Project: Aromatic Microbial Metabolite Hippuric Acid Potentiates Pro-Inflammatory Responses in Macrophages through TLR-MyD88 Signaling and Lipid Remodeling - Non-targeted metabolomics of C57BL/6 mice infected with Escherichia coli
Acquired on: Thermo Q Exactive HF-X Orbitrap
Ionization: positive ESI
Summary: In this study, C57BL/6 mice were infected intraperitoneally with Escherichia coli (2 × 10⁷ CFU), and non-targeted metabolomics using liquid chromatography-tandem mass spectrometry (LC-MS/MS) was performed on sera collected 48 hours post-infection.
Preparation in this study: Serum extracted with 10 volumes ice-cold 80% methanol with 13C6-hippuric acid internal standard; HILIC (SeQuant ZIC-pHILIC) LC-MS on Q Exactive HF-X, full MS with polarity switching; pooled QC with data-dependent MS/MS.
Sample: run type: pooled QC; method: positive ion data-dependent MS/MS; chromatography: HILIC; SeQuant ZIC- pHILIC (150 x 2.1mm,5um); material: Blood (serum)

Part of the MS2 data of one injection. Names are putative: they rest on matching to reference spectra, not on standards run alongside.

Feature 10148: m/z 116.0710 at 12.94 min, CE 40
70.0654 100 C4H8N+ loss of CH2O2
116.0710 32 C5H10NO2+ (precursor)
74.9376 5
109.1506 2
103.9860 2
Annotation: Composition C5H10NO2+; not identified further. Likely class: Carboxylic acids and derivatives. Possibly formed in the source.

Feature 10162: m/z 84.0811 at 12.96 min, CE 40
84.0811 100 C5H10N+ (precursor)
56.0499 23 C3H6N+ loss of C2H4
77.0303 4
Annotation: Composition C5H10N+; not identified further. Possibly formed in the source.

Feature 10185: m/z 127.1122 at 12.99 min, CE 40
81.0703 100 C6H9+ loss of C2H6O
110.0793 62
69.0337 54 C4H5O+ loss of C4H10
72.9152 41
Annotation: Composition C8H15O+; not identified further.

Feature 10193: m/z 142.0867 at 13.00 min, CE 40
142.0864 100 C7H12NO2+ (precursor)
96.0811 65 C6H10N+ loss of CH2O2
68.0500 24 C4H6N+ loss of C3H6O2
83.0656 11
Annotation: Composition C7H12NO2+; not identified further. Likely class: Carboxylic acids and derivatives.
Chance of each structure for C7H11NO2 [M+H]+: 2-azabicyclo[2.2.1]heptane-3-carboxylic acid, O=C(O)C1NC2CCC1C2 13% | none of these 87%

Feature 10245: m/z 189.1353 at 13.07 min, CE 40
189.1352 100 C7H17N4O2+ (precursor)
70.0654 90 C4H8N+ loss of C3H9N3O2
116.0710 62 C5H10NO2+ loss of C2H7N3
74.0715 41
144.1134 22 C6H14N3O+ loss of CH3NO
84.0810 13
149.0240 12
172.1088 11 C7H14N3O2+ loss of NH3
158.0927 9 C6H12N3O2+ loss of CH5N
98.0605 9
115.0871 9 C5H11N2O+ loss of C2H6N2O
130.0866 8
72.0810 7 C4H10N+ loss of C3H7N3O2
57.0452 6 C2H5N2+ loss of C5H12N2O2
133.0978 5 C5H13N2O2+ loss of C2H4N2
60.0812 4
112.0874 4 C5H10N3+ loss of C2H7NO2
126.1032 3 C6H12N3+ loss of CH5NO2
Annotation: Targinine, C7H16N4O2, [M+H]+, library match (level 2). SMILES C(=O)(O)C(N)CCCNC(N)=NC. Compound class: Organic acids and derivatives > Carboxylic acids and derivatives.

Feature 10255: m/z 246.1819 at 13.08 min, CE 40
246.1819 100 C11H24N3O3+ (precursor)
100.0760 57 C5H10NO+ loss of C6H14N2O2
117.1026 35 C5H13N2O+ loss of C6H11NO2
58.0656 11 C3H8N+ loss of C8H16N2O3
118.0867 6 C5H12NO2+ loss of C6H12N2O
84.0811 5 C5H10N+ loss of C6H14N2O3
60.0810 3 C3H10N+ loss of C8H14N2O3
82.0655 3 C5H8N+ loss of C6H16N2O3
128.0708 2 C6H10NO2+ loss of C5H14N2O
169.0976 2
187.1077 2
85.0524 2
98.0968 1
127.0872 1
170.0819 1
Annotation: C11H24N3O3+; most likely C11H24N3O3 as [M]+. No structure assigned. Likely class: Carboxylic acids and derivatives.
Chance of each structure for C11H24N3O3 [M]+: C[N+](C)(C)CC(=O)NCCCCC(N)C(=O)O 22% | C[N+](C)(C)CC(=O)NC(CCCCN)C(=O)O (in silico) 12% | none of these 66%

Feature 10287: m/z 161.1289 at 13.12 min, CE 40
84.0811 100 C5H10N+ loss of C2H7NO2
130.0867 42 C6H12NO2+ loss of CH5N
161.1289 16 C7H17N2O2+ (precursor)
98.0968 6 C6H12N+ loss of CH5NO2
116.1074 3 C6H14NO+ loss of CH3NO
133.0654 3
Annotation: Putatively N-Methyllysine (C7H16N2O2, [M+H]+): CNCCCCC(N)C(=O)O. (Carboxylic acids and derivatives)

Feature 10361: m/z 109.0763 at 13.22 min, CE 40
109.0764 100 C6H9N2+ (precursor)
67.0545 88 C5H7+ loss of CH2N2
81.0701 36
68.0497 11 C4H6N+ loss of C2H3N
83.0605 11 C4H7N2+ loss of C2H2
82.0482 10
93.0450 8 C5H5N2+ loss of CH4
81.0453 6 C4H5N2+ loss of C2H4
55.0546 6 C4H7+ loss of C2H2N2
79.0550 5
87.1220 5
Annotation: Composition C6H9N2+; not identified further. Likely class: Diazines. Possibly formed in the source.

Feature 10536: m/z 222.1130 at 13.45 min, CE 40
222.1128 100 C12H16NO3+ (precursor)
119.0497 32 C8H7O+ loss of C4H9NO2
163.0388 29 C9H7O3+ loss of C3H9N
58.0654 26 C3H8N+ loss of C9H8O3
135.0448 24 C8H7O2+ loss of C4H9NO
178.1237 23 C11H16NO+ loss of CO2
91.0544 20 C7H7+ loss of C5H9NO3
149.0237 19 C8H5O3+ loss of C4H11N
107.0500 10 C7H7O+ loss of C5H9NO2
118.0415 10 C8H6O+•
177.0546 8 C10H9O3+ loss of C2H7N
64.0681 5
85.8890 4
85.9678 4
Annotation: C12H16NO3+; most likely C12H16NO3 as [M]+. No structure assigned.
Chance of each structure for C12H16NO3 [M]+: C[N+](C)(C)CC(=O)c1ccc(C(=O)O)cc1 (in silico) 20% | none of these 80%

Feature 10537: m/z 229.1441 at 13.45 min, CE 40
99.0079 100 C4H3O3+ loss of C8H18O
57.0703 26 C4H9+ loss of C8H12O4
117.0183 19 C4H5O4+ loss of C8H16
95.0862 10 C7H11+ loss of C5H10O4
70.9911 6
85.0292 6 C4H5O2+ loss of C8H16O2
Annotation: C12H21O4+; most likely C12H20O4 as [M+H]+. No structure assigned. Likely class: Fatty Acyls.
Chance of each structure for C12H20O4 [M+H]+: bis(2-methylpropyl) (E)-but-2-enedioate, CC(C)COC(=O)C=CC(=O)OCC(C)C 30% | Dibutyl maleate, CCCCOC(=O)C=CC(=O)OCCCC 29% | bis(2-methylpropyl) 2-methylidenepropanedioate, C=C(C(=O)OCC(C)C)C(=O)OCC(C)C 5% | none of these 36%

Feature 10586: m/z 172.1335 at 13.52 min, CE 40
109.1014 100 C8H13+ loss of CH5NO2
67.0544 60 C5H7+ loss of C4H11NO2
126.1114 23
155.1071 17 C9H15O2+ loss of NH3
81.0702 12 C6H9+ loss of C3H9NO2
95.0854 8 C7H11+ loss of C2H7NO2
55.0546 8 C4H7+ loss of C5H11NO2
126.0938 7
83.0857 6 C6H11+ loss of C3H7NO2
119.0859 6 C9H11+ loss of 2 H2O + NH3
111.0441 6
124.0871 6
137.0969 6 C9H13O+ loss of H2O + NH3
59.0495 5 C3H7O+ loss of C6H11NO
155.0708 5
83.0493 4
125.1078 4
93.0704 4 C7H9+ loss of C2H9NO2
Annotation: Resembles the [M+H]+ spectrum of FA 9:2 (m/z 155.1067); the precursor differs by +H3N. (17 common, 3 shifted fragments) Ion formula C9H18NO2+. The link is tentative.

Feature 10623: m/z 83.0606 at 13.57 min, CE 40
83.0606 100 C4H7N2+ (precursor)
56.0498 8 C3H6N+ loss of HCN
55.0546 8
Annotation: C4H7N2+; most likely C4H6N2 as [M+H]+. No structure assigned.
Chance of each structure for C4H6N2 [M+H]+: Fomepizole, Cc1cn[nH]c1 9% | 4-methylimidazole, Cc1cnc[nH]1 5% | N-methylpyrazole, Cn1cccn1 4% | 5-methyl-1H-pyrazole, Cc1ccn[nH]1 3% | 1-Methylimidazole, Cn1ccnc1 3% | none of these 76%

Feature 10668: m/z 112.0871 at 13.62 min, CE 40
95.0607 100 C5H7N2+ loss of NH3
84.0810 38
112.0869 38 C5H10N3+ (precursor)
95.0664 21
108.8795 20
56.0496 16 C3H6N+ loss of C2H4N2
82.1020 14
108.8714 14
Annotation: Composition C5H10N3+; not identified further. Possibly formed in the source.

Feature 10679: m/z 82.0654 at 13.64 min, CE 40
82.0653 100 C5H8N+ (precursor)
55.0546 33 C4H7+ loss of HCN
67.0421 11
80.0500 9
65.0390 7 C5H5+ loss of NH3
Annotation: Composition C5H8N+; not identified further. Likely class: Organonitrogen compounds.

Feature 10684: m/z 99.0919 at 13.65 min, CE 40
99.0919 100 C5H11N2+ (precursor)
82.0653 47 C5H8N+ loss of NH3
55.0545 12 C4H7+ loss of CH4N2
56.0497 3 C3H6N+ loss of C2H5N
54.0341 2
67.0418 2
Annotation: Composition C5H11N2+; not identified further. Likely class: Organonitrogen compounds.
Chance of each structure for C5H10N2 [M+H]+: 5-aminopentanenitrile, N#CCCCCN 44% | none of these 56%

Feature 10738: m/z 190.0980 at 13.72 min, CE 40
173.0715 100 C10H9N2O+ loss of NH3
116.0710 44
149.0239 32
98.0604 24 C5H8NO+ loss of C5H4N2
172.0636 12 C10H8N2O+•
155.0608 11 C10H7N2+ loss of H2O + NH3
146.0606 7 C9H8NO+ loss of CH4N2
156.0688 5
70.0654 4
161.0713 4
121.0290 4
118.0652 4
145.0766 2
Annotation: Composition C10H12N3O+; not identified further.

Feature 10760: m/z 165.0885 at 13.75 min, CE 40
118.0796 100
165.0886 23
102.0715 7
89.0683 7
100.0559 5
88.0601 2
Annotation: Not annotated.

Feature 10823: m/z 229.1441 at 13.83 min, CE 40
99.0081 100 C4H3O3+ loss of C8H18O
117.0187 29 C4H5O4+ loss of C8H16
57.0703 26 C4H9+ loss of C8H12O4
95.0858 13 C7H11+ loss of C5H10O4
194.1173 7
154.9828 6
Annotation: C12H21O4+; most likely C12H20O4 as [M+H]+. No structure assigned. Likely class: Fatty Acyls.
Chance of each structure for C12H20O4 [M+H]+: bis(2-methylpropyl) (E)-but-2-enedioate, CC(C)COC(=O)C=CC(=O)OCC(C)C 19% | Dibutyl maleate, CCCCOC(=O)C=CC(=O)OCCCC 10% | bis(2-methylpropyl) 2-methylidenepropanedioate, C=C(C(=O)OCC(C)C)C(=O)OCC(C)C 4% | none of these 67%

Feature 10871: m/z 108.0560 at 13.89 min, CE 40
81.0450 100 C4H5N2+ loss of HCN
108.0560 58 C5H6N3+ (precursor)
80.0498 3
93.0576 3
96.0444 2
Annotation: C5H6N3+; most likely C5H5N3 as [M+H]+. No structure assigned.
Chance of each structure for C5H5N3 [M+H]+: 2-(1H-imidazol-5-yl)acetonitrile, N#CCc1cnc[nH]1 18% | none of these 82%

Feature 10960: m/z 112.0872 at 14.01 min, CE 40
70.0654 100 C4H8N+ loss of CH2N2
95.0608 93 C5H7N2+ loss of NH3
112.0872 42 C5H10N3+ (precursor)
Annotation: C5H10N3+; most likely C5H9N3 as [M+H]+. No structure assigned.
Chance of each structure for C5H9N3 [M+H]+: 2,5-dihydropyrrole-1-carboximidamide, N=C(N)N1CC=CC1 5% | Histamine, NCCc1c[nH]cn1 5% | 6-methyl-4,5-dihydropyrimidin-2-amine, CC1=NC(N)=NCC1 4% | none of these 86%

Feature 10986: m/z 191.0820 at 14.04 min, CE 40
162.0555 100 C9H8NO2+ loss of CH3N
174.0750 90
191.0821 28 C10H11N2O2+ (precursor)
173.0710 27 C10H9N2O+ loss of H2O
174.0558 22 C10H8NO2+ loss of NH3
175.0876 18
146.0601 17 C9H8NO+ loss of CH3NO
162.0785 16 C9H10N2O+•
156.0647 12
134.0603 10 C8H8NO+ loss of C2H3NO
117.0744 10
161.0711 10 C9H9N2O+ loss of CH2O
150.0274 9
163.0634 7
116.0712 6
157.0724 6
135.1172 5
147.0643 5
Annotation: Composition C10H11N2O2+; not identified further.

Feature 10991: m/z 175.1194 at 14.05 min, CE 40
70.0654 100 C4H8N+ loss of C2H7N3O2
175.1194 88 C6H15N4O2+ (precursor)
116.0710 49 C5H10NO2+ loss of CH5N3
60.0560 43
130.0978 21 C5H12N3O+ loss of CH3NO
158.0929 15 C6H12N3O2+ loss of NH3
112.0874 7 C5H10N3+ loss of CH5NO2
72.0809 6 C4H10N+ loss of C2H5N3O2
71.0494 2 C4H7O+ loss of C2H8N4O
Annotation: Neutral formula C6H14N4O2 ([M+H]+); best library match Arginine, SMILES N=C(N)NCCCC(N)C(=O)O. Compound class: Organic acids and derivatives / Carboxylic acids and derivatives.

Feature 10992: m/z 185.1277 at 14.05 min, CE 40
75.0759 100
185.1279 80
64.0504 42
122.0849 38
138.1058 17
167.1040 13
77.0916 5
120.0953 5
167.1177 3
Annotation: Unassigned.

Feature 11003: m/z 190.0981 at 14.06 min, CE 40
173.0715 100 C10H9N2O+ loss of NH3
116.0710 20
155.0609 12 C10H7N2+ loss of H2O + NH3
149.0238 12
172.0635 11 C10H8N2O+•
98.0603 11 C5H8NO+ loss of C5H4N2
190.0981 8 C10H12N3O+ (precursor)
146.0606 6 C9H8NO+ loss of CH4N2
156.0686 6
118.0654 5 C8H8N+ loss of C2H4N2O
161.0717 4
145.0764 2
Annotation: C10H12N3O+; most likely C10H11N3O as [M+H]+. No structure assigned.

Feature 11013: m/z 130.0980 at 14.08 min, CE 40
70.0653 100 C4H8N+ loss of CH4N2O
130.0975 70 C5H12N3O+ (precursor)
71.0499 51 C4H7O+ loss of CH5N3
60.0563 28
84.0449 28 C4H6NO+ loss of CH6N2
84.0814 20
50.9352 15
Annotation: Composition C5H12N3O+; not identified further. Possibly formed in the source.

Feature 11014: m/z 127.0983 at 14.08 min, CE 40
85.0763 100 C4H9N2+ loss of CH2N2
127.0982 74 C5H11N4+ (precursor)
110.0716 50 C5H8N3+ loss of NH3
68.0498 13 C4H6N+ loss of CH5N3
81.0701 6
95.8934 4
Annotation: C5H11N4+; most likely C5H10N4 as [M+H]+. No structure assigned. Likely class: Organonitrogen compounds.
Chance of each structure for C5H10N4 [M+H]+: 2-(3-cyanopropyl)guanidine, N#CCCCN=C(N)N 49% | 5,6-dihydro-1H-pyridazine-2-carboximidamide, N=C(N)N1C=CCCN1 4% | none of these 47%

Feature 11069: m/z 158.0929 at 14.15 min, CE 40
158.0933 100 C6H12N3O2+ (precursor)
112.0872 33 C5H10N3+ loss of CH2O2
70.0654 29 C4H8N+ loss of C2H4N2O2
116.0712 12 C5H10NO2+ loss of CH2N2
102.0917 11 C5H12NO+ loss of CN2O
116.9623 11
110.0719 9 C5H8N3+ loss of CH4O2
75.9357 8
58.0656 5 C3H8N+ loss of C3H4N2O2
134.9729 5
112.0773 5
57.0704 3 C4H9+ loss of C2H3N3O2
141.0661 3 C6H9N2O2+ loss of NH3
130.0655 3
95.0859 2
117.9597 2
95.0608 2 C5H7N2+ loss of CH5NO2
93.9463 2
Annotation: C6H12N3O2+; most likely C6H11N3O2 as [M+H]+. No structure assigned. Likely class: Carboxylic acids and derivatives.
Chance of each structure for C6H11N3O2 [M+H]+: NC1=NCCCC(C(=O)O)N1 17% | none of these 83%

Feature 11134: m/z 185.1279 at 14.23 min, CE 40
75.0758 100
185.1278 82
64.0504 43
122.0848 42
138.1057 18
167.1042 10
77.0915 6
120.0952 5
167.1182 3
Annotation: No confident match or formula.

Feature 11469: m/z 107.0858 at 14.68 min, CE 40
91.0544 100 C7H7+ loss of CH4
107.0861 68 C8H11+ (precursor)
79.0544 38 C6H7+ loss of C2H4
105.0700 27
81.0450 20
99.9041 14
Annotation: Composition C8H11+; not identified further. Likely class: Unsaturated hydrocarbons.
